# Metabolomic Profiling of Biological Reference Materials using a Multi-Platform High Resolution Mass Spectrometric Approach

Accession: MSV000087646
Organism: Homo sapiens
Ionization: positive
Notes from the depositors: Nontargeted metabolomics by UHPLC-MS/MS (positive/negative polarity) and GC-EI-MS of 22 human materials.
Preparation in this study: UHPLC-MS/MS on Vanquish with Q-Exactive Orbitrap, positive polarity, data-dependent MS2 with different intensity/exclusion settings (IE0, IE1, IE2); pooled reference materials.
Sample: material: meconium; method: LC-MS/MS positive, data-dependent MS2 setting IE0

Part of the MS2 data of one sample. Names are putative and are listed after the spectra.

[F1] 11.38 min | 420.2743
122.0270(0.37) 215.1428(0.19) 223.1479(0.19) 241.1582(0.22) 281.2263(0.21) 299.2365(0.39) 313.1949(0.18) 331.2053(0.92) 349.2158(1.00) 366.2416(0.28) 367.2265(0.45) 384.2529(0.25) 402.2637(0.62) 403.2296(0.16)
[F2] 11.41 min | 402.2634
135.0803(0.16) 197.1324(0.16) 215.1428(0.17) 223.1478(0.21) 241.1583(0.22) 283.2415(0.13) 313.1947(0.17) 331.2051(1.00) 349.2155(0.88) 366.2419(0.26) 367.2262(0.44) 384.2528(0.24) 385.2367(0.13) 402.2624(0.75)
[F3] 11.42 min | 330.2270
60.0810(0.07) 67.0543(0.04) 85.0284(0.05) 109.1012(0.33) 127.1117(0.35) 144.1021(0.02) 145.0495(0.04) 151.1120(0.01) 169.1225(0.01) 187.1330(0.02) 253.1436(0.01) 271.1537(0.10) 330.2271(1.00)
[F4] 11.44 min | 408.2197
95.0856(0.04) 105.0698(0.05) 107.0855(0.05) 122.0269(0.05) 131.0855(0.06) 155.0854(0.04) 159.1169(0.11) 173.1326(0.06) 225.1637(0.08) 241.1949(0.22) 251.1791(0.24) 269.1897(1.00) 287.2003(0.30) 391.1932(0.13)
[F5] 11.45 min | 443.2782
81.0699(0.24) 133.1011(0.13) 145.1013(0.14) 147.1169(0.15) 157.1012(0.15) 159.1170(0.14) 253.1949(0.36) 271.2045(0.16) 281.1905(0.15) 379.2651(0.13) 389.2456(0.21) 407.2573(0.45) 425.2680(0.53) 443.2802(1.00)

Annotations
F1 (420.2743): Ion formula C24H38NO5+; adduct and structure open.
Peaks: 402.2637: C24H36NO4+ loss of H2O; 384.2529: C24H34NO3+ loss of 2 H2O; 367.2265: C24H31O3+ loss of 2 H2O + NH3; 366.2416: C24H32NO2+ loss of 3 H2O; 349.2158: C24H29O2+ loss of H9NO3; 331.2053: C24H27O+ loss of H11NO4; 299.2365: C21H31O+ loss of C3H7NO4; 281.2263: C21H29+ loss of C3H9NO5; 241.1582: C17H21O+ loss of C7H17NO4; 223.1479: C17H19+ loss of C7H19NO5; 215.1428: C15H19O+
F2 (402.2634): Ion formula C24H36NO4+; adduct and structure open. May be an in-source fragment of F1.
Peaks: 402.2624: C24H36NO4+ (precursor); 385.2367: C24H33O4+ loss of NH3; 384.2528: C24H34NO3+ loss of H2O; 367.2262: C24H31O3+ loss of H2O + NH3; 366.2419: C24H32NO2+ loss of 2 H2O; 349.2155: C24H29O2+ loss of 2 H2O + NH3; 331.2051: C24H27O+ loss of H9NO3; 313.1947: C24H25+ loss of H11NO4; 283.2415: C21H31+ loss of C3H5NO4; 241.1583: C17H21O+ loss of C7H15NO3; 223.1478: C17H19+ loss of C7H17NO4; 215.1428: C15H19O+ loss of C9H17NO3; 197.1324: C15H17+; 135.0803: C9H11O+
F3 (330.2270): Ion C17H32NO5+, likely [M+H]+ of C17H31NO5; structure open.
Peaks: 330.2271: C17H32NO5+ (precursor); 271.1537: C14H23O5+ loss of C3H9N; 187.1330: C10H19O3+ loss of C7H13NO2; 145.0495: C6H9O4+ loss of C11H23NO; 144.1021: C7H14NO2+ loss of C10H18O3; 127.1117: C8H15O+; 109.1012: C8H13+; 85.0284: C4H5O2+; 67.0543: C5H7+; 60.0810: C3H10N+
F4 (408.2197): Best ion formula, uncertain: C22H34NO4S+.
Peaks: 391.1932: C22H31O4S+ loss of NH3; 287.2003: C19H27O2+ loss of C3H7NO2S; 269.1897: C19H25O+ loss of C3H9NO3S; 251.1791: C19H23+ loss of C3H11NO4S; 241.1949: C18H25+ loss of C4H9NO4S; 225.1637: C17H21+ loss of C5H13NO4S; 173.1326: C13H17+; 159.1169: C12H15+; 155.0854: C12H11+; 131.0855: C10H11+; 122.0269: C3H8NO2S+; 107.0855: C8H11+; 105.0698: C8H9+; 95.0856: C7H11+
F5 (443.2782): Ion formula C27H39O5+; adduct and structure open.
Peaks: 443.2802: C27H39O5+ (precursor); 425.2680: C27H37O4+ loss of H2O; 407.2573: C27H35O3+ loss of 2 H2O; 281.1905: C20H25O+ loss of C7H14O4; 271.2045: C19H27O+ loss of C8H12O4; 253.1949: C19H25+ loss of C8H14O5; 159.1170: C12H15+; 157.1012: C12H13+; 147.1169: C11H15+; 145.1013: C11H13+; 133.1011: C10H13+; 81.0699: C6H9+
